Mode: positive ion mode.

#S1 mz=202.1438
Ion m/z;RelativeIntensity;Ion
202.1433;26;C10H20NO3+ (precursor)
185.0803;18;
184.1330;83;C10H18NO2+ (loss of H2O)
184.0967;26;
169.0859;17;
167.0696;17;
166.0858;13;
155.1065;14;C9H15O2+ (loss of CH5NO)
141.0909;26;C8H13O2+ (loss of C2H7NO)
125.0598;20;C7H9O2+ (loss of C3H11NO)
116.1072;13;C6H14NO+ (loss of C4H6O2)
114.0552;22;C5H8NO2+ (loss of C5H12O)
111.0444;14;C6H7O2+ (loss of C4H13NO)
109.0650;30;C7H9O+ (loss of C3H11NO2)
104.0709;17;C4H10NO2+ (loss of C6H10O)
101.0600;13;C5H9O2+ (loss of C5H11NO)
99.0444;64;C5H7O2+ (loss of C5H13NO)
98.0604;17;C5H8NO+ (loss of C5H12O2)
97.0650;13;C6H9O+ (loss of C4H11NO2)
87.0446;33;C4H7O2+ (loss of C6H13NO)
86.0605;100;C4H8NO+ (loss of C6H12O2)
81.0703;14;C6H9+ (loss of C4H11NO3)
Result: Likely formula C10H19NO3 ([M+H]+, ion C10H20NO3+). tR 0.9 min.

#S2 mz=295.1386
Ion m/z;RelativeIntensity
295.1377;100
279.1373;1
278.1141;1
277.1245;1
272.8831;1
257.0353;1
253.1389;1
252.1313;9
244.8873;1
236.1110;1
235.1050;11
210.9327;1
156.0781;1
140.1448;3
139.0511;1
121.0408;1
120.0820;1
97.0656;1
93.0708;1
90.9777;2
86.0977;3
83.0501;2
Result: Unassigned. tR 1.0 min.

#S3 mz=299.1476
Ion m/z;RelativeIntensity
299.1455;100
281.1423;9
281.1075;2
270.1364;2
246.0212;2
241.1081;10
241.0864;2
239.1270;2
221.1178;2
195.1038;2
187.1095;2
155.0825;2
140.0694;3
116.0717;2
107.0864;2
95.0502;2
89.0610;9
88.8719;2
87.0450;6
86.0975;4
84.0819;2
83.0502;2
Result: No confident match or formula. tR 1.0 min.

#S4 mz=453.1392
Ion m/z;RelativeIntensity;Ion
292.0921;3;
291.0861;33;C15H15O6+ (loss of C6H10O5)
251.1039;14;
225.1136;3;
207.0675;4;
165.0547;19;C9H9O3+
163.0396;2;
151.9425;2;
151.0406;4;
147.0459;10;
140.0681;22;
140.0438;8;
139.0389;100;C7H7O3+
124.0489;2;
123.0443;55;C7H7O2+
85.0293;4;C4H5O2+
Result: Likely formula C21H24O11 ([M+H]+, ion C21H25O11+). tR 1.0 min.
Possible structures for C21H24O11 [M+H]+ (probability): Catechin 7-O-glucopyranoside, OCC1OC(Oc2cc(O)c3c(c2)OC(c2ccc(O)c(O)c2)C(O)C3)C(O)C(O)C1O: 0.50; Catechin-5-O-glucoside, OCC1OC(Oc2cc(O)cc3c2CC(O)C(c2ccc(O)c(O)c2)O3)C(O)C(O)C1O: 0.17; Catechin 4'-O-glucopyranoside, OCC1OC(Oc2ccc(C3Oc4cc(O)cc(O)c4CC3O)cc2O)C(O)C(O)C1O: 0.07; Catechin 3'-glucoside, OCC1OC(Oc2cc(C3Oc4cc(O)cc(O)c4CC3O)ccc2O)C(O)C(O)C1O: 0.05; other: 0.21

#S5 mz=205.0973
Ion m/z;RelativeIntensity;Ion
189.0738;16;
188.0704;100;C11H10NO2+ (loss of NH3)
170.0599;4;C11H8NO+ (loss of H2O + NH3)
159.0916;7;C10H11N2+ (loss of CH2O2)
147.0634;7;
146.0599;65;C9H8NO+ (loss of C2H5NO)
144.0807;11;C10H10N+ (loss of CH3NO2)
132.0808;4;C9H10N+ (loss of C2H3NO2)
118.0653;7;C8H8N+ (loss of C3H5NO2)
Result: [M+H]+, C11H12N2O2, NC(Cc1c[nH]c2ccccc12)C(=O)O, Tryptophan [level 2] The isomer O=C(O)CNCc1c[nH]c2ccccc12 fits about as well. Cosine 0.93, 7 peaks. tR 1.0 min.

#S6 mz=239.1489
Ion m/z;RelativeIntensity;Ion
239.1519;9;
234.0672;2;
223.0476;5;
217.9592;6;
216.0539;13;
195.1223;9;C8H19O5+ (loss of C2H4O)
194.9429;6;
177.1148;4;
151.0977;3;
134.0907;3;
133.0859;46;C6H13O3+ (loss of C4H10O3)
107.0713;2;
99.0454;3;
95.0868;3;
95.0505;3;
90.0635;6;
89.0602;100;C4H9O2+ (loss of C6H14O4)
84.9602;4;
Result: Composition C10H23O6+; not identified further. Class: Organooxygen compounds. Possibly formed in the source. tR 1.1 min.

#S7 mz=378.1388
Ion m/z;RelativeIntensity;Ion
200.0631;11;
200.0500;2;
199.0598;100;C9H11O5+ (loss of C6H13NO5)
181.0518;9;
180.0876;5;C6H14NO5+ (loss of C9H10O5)
156.0748;4;
155.0701;59;C8H11O3+
145.0509;3;
141.0509;2;
140.0703;2;
140.0466;48;C7H8O3+•
136.0740;5;
123.0454;8;
97.0293;3;
95.0504;7;
85.0290;11;C4H5O2+
Result: [M+NH4]+ of C15H20O10: Glucosyringic acid, COc1cc(C(=O)O)cc(OC)c1OC1OC(CO)C(O)C(O)C1O, or an isomer much like it. tR 1.1 min.
Possible structures for C15H20O10 [M+NH4]+ (probability): Glucosyringic acid, COc1cc(C(=O)O)cc(OC)c1OC1OC(CO)C(O)C(O)C1O: 0.40; Benzoic acid + 1O, 2MeO, O-Hex, COc1cc(C(=O)OC2OC(CO)C(O)C(O)C2O)cc(OC)c1O: 0.12; other: 0.48

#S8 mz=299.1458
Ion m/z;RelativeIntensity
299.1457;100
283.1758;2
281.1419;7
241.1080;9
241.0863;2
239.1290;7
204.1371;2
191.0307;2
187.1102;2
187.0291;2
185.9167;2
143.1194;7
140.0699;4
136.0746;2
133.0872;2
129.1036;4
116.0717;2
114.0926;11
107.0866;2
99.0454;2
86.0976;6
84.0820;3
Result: Not annotated. tR 1.1 min.

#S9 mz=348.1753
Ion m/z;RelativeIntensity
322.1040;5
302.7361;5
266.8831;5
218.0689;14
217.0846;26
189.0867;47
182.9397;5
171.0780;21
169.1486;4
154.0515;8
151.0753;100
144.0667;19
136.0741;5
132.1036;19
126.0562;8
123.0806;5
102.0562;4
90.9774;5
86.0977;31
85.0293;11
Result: No confident match or formula. tR 1.1 min.

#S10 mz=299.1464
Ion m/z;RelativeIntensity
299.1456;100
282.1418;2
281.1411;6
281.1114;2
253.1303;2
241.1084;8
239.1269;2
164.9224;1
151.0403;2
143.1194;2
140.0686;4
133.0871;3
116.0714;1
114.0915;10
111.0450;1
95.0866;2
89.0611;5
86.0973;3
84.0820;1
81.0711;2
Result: Not annotated. tR 1.2 min.

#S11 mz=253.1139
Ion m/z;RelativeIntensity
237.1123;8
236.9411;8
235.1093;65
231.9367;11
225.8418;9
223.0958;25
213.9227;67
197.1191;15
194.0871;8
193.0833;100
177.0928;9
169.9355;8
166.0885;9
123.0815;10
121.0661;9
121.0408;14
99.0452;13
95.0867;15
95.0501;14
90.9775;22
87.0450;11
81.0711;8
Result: No annotation. tR 1.3 min.

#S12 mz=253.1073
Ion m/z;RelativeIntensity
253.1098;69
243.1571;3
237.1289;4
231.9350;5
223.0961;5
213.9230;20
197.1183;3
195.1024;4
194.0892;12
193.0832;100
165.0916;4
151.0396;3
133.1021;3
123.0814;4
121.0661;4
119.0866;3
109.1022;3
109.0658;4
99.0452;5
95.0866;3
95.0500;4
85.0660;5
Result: Unassigned. tR 1.4 min.

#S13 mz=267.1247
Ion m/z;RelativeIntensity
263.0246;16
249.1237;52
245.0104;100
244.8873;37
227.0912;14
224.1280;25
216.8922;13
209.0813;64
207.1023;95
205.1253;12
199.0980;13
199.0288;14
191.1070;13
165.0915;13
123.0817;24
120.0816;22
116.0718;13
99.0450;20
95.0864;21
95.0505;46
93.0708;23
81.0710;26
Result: Unassigned. tR 1.5 min.

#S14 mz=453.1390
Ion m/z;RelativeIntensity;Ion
447.3519;3;
417.8590;3;
388.4129;3;
292.0931;4;
291.0870;18;C15H15O6+ (loss of C6H10O5)
273.0779;3;
253.1063;2;
225.1129;3;
207.0663;3;
165.0544;18;C9H9O3+
151.0412;4;
147.0455;12;
140.0683;17;
140.0438;8;
139.0389;100;C7H7O3+
124.0483;4;
123.0441;49;C7H7O2+
97.0292;2;
85.0290;16;C4H5O2+
Result: Likely formula C21H24O11 ([M+H]+, ion C21H25O11+). tR 1.5 min.
Possible structures for C21H24O11 [M+H]+ (probability): Catechin 7-O-glucopyranoside, OCC1OC(Oc2cc(O)c3c(c2)OC(c2ccc(O)c(O)c2)C(O)C3)C(O)C(O)C1O: 0.50; Catechin-5-O-glucoside, OCC1OC(Oc2cc(O)cc3c2CC(O)C(c2ccc(O)c(O)c2)O3)C(O)C(O)C1O: 0.17; Catechin 4'-O-glucopyranoside, OCC1OC(Oc2ccc(C3Oc4cc(O)cc(O)c4CC3O)cc2O)C(O)C(O)C1O: 0.07; Catechin 3'-glucoside, OCC1OC(Oc2cc(C3Oc4cc(O)cc(O)c4CC3O)ccc2O)C(O)C(O)C1O: 0.05; other: 0.21

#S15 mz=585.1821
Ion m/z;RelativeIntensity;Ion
292.0892;11;
291.0857;55;C15H15O6+
271.0853;4;
207.0678;6;
181.0506;2;
165.0544;20;C9H9O3+
163.0405;3;
147.0439;12;C9H7O2+
140.0421;9;
139.0388;100;C7H7O3+
124.0486;2;
123.0441;43;C7H7O2+
97.0291;2;
Result: Composition C26H33O15+; not identified further. tR 1.6 min.

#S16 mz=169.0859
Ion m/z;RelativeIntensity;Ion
169.0858;25;C9H13O3+ (precursor)
151.0752;27;C9H11O2+ (loss of H2O)
142.0581;8;
141.0907;5;C8H13O2+ (loss of CO)
141.0545;75;C7H9O3+ (loss of C2H4)
126.0312;14;C6H6O3+•
125.0598;16;C7H9O2+ (loss of C2H4O)
124.0851;12;
123.0805;100;
111.0443;24;C6H7O2+ (loss of C3H6O)
109.0650;47;C7H9O+ (loss of C2H4O2)
109.0287;28;C6H5O2+ (loss of C3H8O)
107.0859;7;C8H11+ (loss of CH2O3)
105.0701;14;C8H9+ (loss of CH2O2 + H2O)
97.0652;11;C6H9O+ (loss of C3H4O2)
96.0891;6;
95.0859;53;C7H11+ (loss of C2H2O3)
95.0495;9;C6H7O+ (loss of C3H6O2)
93.0703;6;C7H9+ (loss of C2H4O3)
89.0714;8;
81.0704;25;C6H9+ (loss of C3H4O3)
79.0547;15;C6H7+ (loss of C3H6O3)
Result: Composition C9H13O3+; not identified further. tR 1.6 min.

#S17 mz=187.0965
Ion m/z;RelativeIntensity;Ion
187.0961;11;C9H15O4+ (precursor)
181.9504;9;
169.0858;20;C9H13O3+ (loss of H2O)
163.9401;12;
155.0339;9;
151.0752;42;C9H11O2+ (loss of 2 H2O)
142.1225;24;
141.0909;12;C8H13O2+ (loss of CH2O2)
128.9511;6;
128.1069;6;
124.0838;11;
123.9454;8;
123.0805;100;
115.0392;29;C5H7O3+ (loss of C4H8O)
105.9350;6;
105.0702;11;C8H9+ (loss of CH6O4)
95.0859;33;C7H11+ (loss of C2H4O4)
90.9480;6;
88.0221;7;
87.0444;7;C4H7O2+ (loss of C5H8O2)
81.0704;20;C6H9+ (loss of C3H6O4)
79.0547;8;C6H7+ (loss of C3H8O4)
Result: Likely formula C9H14O4 ([M+H]+, ion C9H15O4+). tR 1.6 min.

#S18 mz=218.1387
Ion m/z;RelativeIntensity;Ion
194.9432;7;
184.1047;16;
183.1014;100;C10H15O3+ (loss of H2O + NH3)
172.1351;3;
166.0945;4;
165.0908;25;C10H13O2+ (loss of 2 H2O + NH3)
155.1064;13;C9H15O2+ (loss of CH5NO2)
147.0803;3;
145.0841;2;
144.0809;4;
141.0909;4;C8H13O2+ (loss of C2H7NO2)
137.0961;7;C9H13O+ (loss of CH7NO3)
127.0754;6;C7H11O2+ (loss of C3H9NO2)
125.0595;4;
123.0804;7;
119.0857;3;
99.0444;27;C5H7O2+ (loss of C5H13NO2)
95.0857;3;
93.0711;2;
81.0705;2;
Result: Likely formula C10H16O4 ([M+NH4]+, ion C10H20NO4+). tR 1.7 min.
Possible structures for C10H16O4 [M+NH4]+ (probability): 6,9-dioxo-decanoic acid, CC(=O)CCC(=O)CCCCC(=O)O: 0.18; other: 0.82

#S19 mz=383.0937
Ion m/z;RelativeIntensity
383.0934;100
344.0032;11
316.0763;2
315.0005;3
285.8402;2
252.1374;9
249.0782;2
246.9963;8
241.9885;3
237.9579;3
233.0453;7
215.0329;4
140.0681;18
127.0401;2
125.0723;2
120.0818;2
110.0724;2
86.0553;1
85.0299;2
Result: No annotation. tR 1.7 min.

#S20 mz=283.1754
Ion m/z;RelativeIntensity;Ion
267.1562;6;
265.1404;7;
253.0851;6;
239.1494;3;C10H23O6+ (loss of C2H4O)
225.1094;10;
225.0897;2;
223.1435;2;
195.1218;2;C8H19O5+ (loss of C4H8O2)
177.1119;11;C8H17O4+ (loss of C4H10O3)
134.0891;4;
133.0858;50;C6H13O3+ (loss of C6H14O4)
107.0702;2;
90.0634;6;
89.0601;100;C4H9O2+ (loss of C8H18O5)
87.0444;3;C4H7O2+ (loss of C8H20O5)
Result: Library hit: Hexaethylene glycol; C12H26O7; [M+H]+; OCCOCCOCCOCCOCCOCCO. Stereochemistry is not determined. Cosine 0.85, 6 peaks. tR 1.7 min.

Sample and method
Listed for the study as a whole: Homo sapiens, environmental samples
Mass spectrometer: Orbitrap (Q-Exactive)
Preparation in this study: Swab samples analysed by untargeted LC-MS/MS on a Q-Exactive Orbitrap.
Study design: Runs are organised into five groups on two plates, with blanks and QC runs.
Material: swab
